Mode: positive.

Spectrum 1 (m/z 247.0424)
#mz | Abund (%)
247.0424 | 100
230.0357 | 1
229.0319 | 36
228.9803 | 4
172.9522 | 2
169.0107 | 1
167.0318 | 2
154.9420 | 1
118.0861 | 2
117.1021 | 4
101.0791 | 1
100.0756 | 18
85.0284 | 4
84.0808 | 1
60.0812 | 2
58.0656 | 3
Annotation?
C7H12NaO8+; most likely C7H12O8 as [M+Na]+. No structure assigned. (p = 0.97). Observed at 0.3 min.
Ranked candidates for C7H12O8 [M+Na]+: O=C(O)OCC1OC(O)C(O)C(O)C1O, p=0.15; 2,3-dihydroxy-3-(3,4,5-trihydroxyoxolan-2-yl)propanoic acid, O=C(O)C(O)C(O)C1OC(O)C(O)C1O, p=0.08; 2,3,4,5,6-pentahydroxy-7-oxoheptanoic acid, O=CC(O)C(O)C(O)C(O)C(O)C(=O)O, p=0.05; O=C(O)C(O)C1OC(O)C(O)C(O)C1O (in silico), p=0.03; something else, p=0.69
Peak formulas, by exact mass: 247.0424 = C7H12NaO8+ (precursor); 229.0319 = C7H10NaO7+ (loss of H2O); 167.0318 = C6H8NaO4+ (loss of CH4O4); 85.0284 = C4H5O2+

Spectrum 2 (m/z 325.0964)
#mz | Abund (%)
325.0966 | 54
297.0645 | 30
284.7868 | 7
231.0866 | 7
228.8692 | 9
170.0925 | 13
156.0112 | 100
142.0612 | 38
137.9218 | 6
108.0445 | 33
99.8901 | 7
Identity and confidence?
C13H17N4O4S+; most likely C13H16N4O4S as [M+H]+. No structure assigned. (p = 0.98). Observed at 4.1 min.
Ranked candidates for C13H16N4O4S [M+H]+: CCOc1nc(NS(=O)(=O)c2ccc(N)cc2)cc(OC)n1 (in silico), p=0.09; CCOc1cc(NS(=O)(=O)c2ccc(N)cc2)nc(OC)n1 (in silico), p=0.05; CCOc1cc(OC)nc(NS(=O)(=O)c2ccc(N)cc2)n1 (in silico), p=0.03; something else, p=0.83
Peak formulas, by exact mass: 325.0966 = C13H17N4O4S+ (precursor); 297.0645 = C11H13N4O4S+ (loss of C2H4); 170.0925 = C7H12N3O2+; 156.0112 = C6H6NO2S+; 142.0612 = C5H8N3O2+; 108.0445 = C6H6NO+

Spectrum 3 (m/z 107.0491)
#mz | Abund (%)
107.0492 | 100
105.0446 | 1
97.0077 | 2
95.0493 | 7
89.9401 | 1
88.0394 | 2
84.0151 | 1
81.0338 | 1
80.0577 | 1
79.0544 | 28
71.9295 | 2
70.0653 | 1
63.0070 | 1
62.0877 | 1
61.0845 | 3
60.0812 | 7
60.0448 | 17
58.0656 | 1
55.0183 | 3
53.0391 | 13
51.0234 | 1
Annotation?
The ion is C7H7O+. May be an in-source fragment. (p = 1.00). Observed at 0.3 min.
Peak formulas, by exact mass: 81.0338 = C5H5O+ (loss of C2H2); 79.0544 = C6H7+ (loss of CO); 55.0183 = C3H3O+ (loss of C4H4); 53.0391 = C4H5+ (loss of C3H2O)

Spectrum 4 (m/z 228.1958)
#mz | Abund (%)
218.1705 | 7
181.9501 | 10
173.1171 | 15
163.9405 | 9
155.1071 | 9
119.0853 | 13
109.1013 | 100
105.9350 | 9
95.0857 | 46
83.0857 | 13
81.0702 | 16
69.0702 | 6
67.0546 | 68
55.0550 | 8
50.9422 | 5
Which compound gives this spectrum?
The ion is C13H26NO2+. (p = 1.00). Observed at 4.7 min.
Peak formulas, by exact mass: 155.1071 = C9H15O2+ (loss of C4H11N); 119.0853 = C9H11+; 109.1013 = C8H13+; 95.0857 = C7H11+; 83.0857 = C6H11+; 81.0702 = C6H9+; 69.0702 = C5H9+; 67.0546 = C5H7+; 55.0550 = C4H7+

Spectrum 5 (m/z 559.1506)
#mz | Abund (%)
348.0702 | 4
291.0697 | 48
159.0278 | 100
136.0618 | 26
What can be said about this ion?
The ion is C20H24N8NaO10+. Class: Purine nucleosides. (p = 0.99). Observed at 0.4 min.
Ranked candidates for C10H12N4O5 [2M+Na]+: Inosine, O=c1nc[nH]c2c1ncn2C1OC(CO)C(O)C1O, p=0.30; something else, p=0.70
Peak formulas, by exact mass: 159.0278 = C5H4N4NaO+; 136.0618 = C5H6N5+

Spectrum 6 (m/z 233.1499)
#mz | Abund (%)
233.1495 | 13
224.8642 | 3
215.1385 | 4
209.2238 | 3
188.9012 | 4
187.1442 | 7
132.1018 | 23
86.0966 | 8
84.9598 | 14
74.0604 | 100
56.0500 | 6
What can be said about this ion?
The ion is C10H21N2O4+. (p = 1.00). Observed at 2.4 min.
Peak formulas, by exact mass: 233.1495 = C10H21N2O4+ (precursor); 215.1385 = C10H19N2O3+ (loss of H2O); 187.1442 = C9H19N2O2+ (loss of CH2O2); 132.1018 = C6H14NO2+; 86.0966 = C5H12N+; 74.0604 = C3H8NO+; 56.0500 = C3H6N+

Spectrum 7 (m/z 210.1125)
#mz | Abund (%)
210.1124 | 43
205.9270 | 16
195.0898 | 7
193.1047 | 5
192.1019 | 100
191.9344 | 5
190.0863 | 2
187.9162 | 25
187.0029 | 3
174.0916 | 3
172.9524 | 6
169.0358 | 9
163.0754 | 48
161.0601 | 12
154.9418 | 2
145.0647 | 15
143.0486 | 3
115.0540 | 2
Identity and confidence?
C11H16NO3+; most likely C11H15NO3 as [M+H]+. No structure assigned. (p = 0.77). Observed at 0.3 min.
Peak formulas, by exact mass: 210.1124 = C11H16NO3+ (precursor); 192.1019 = C11H14NO2+ (loss of H2O); 163.0754 = C10H11O2+ (loss of CH5NO); 161.0601 = C10H9O2+ (loss of CH7NO); 145.0647 = C10H9O+ (loss of CH7NO2)

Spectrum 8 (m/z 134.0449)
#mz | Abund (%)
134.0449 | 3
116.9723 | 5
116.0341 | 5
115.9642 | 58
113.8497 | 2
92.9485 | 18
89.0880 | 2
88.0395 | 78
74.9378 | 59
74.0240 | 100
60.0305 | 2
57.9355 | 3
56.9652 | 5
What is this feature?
Aspartic acid, NC(CC(=O)O)C(=O)O; C4H7NO4, [M+H]+. No standard was run. (p = 0.92). Observed at 2.7 min.
Ranked candidates for C4H7NO4 [M+H]+: Aspartic acid, NC(CC(=O)O)C(=O)O, p=0.92; something else, p=0.08
Peak formulas, by exact mass: 134.0449 = C4H8NO4+ (precursor); 116.0341 = C4H6NO3+ (loss of H2O); 88.0395 = C3H6NO2+ (loss of CH2O2); 74.0240 = C2H4NO2+ (loss of C2H4O2)

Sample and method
Sample origin: Mus musculus
Instrument: Q Exactive
Study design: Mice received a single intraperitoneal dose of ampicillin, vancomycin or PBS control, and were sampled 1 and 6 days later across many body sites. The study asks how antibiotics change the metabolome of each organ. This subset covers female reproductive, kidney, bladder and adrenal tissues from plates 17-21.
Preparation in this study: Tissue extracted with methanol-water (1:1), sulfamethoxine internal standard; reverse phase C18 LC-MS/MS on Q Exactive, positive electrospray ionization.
This injection: sex: female; extract: methanol-water (1:1); material: adrenal gland; method: C18 reverse phase, positive ESI, Q Exactive
Study: ABX 3D Mouse Plates 17-21
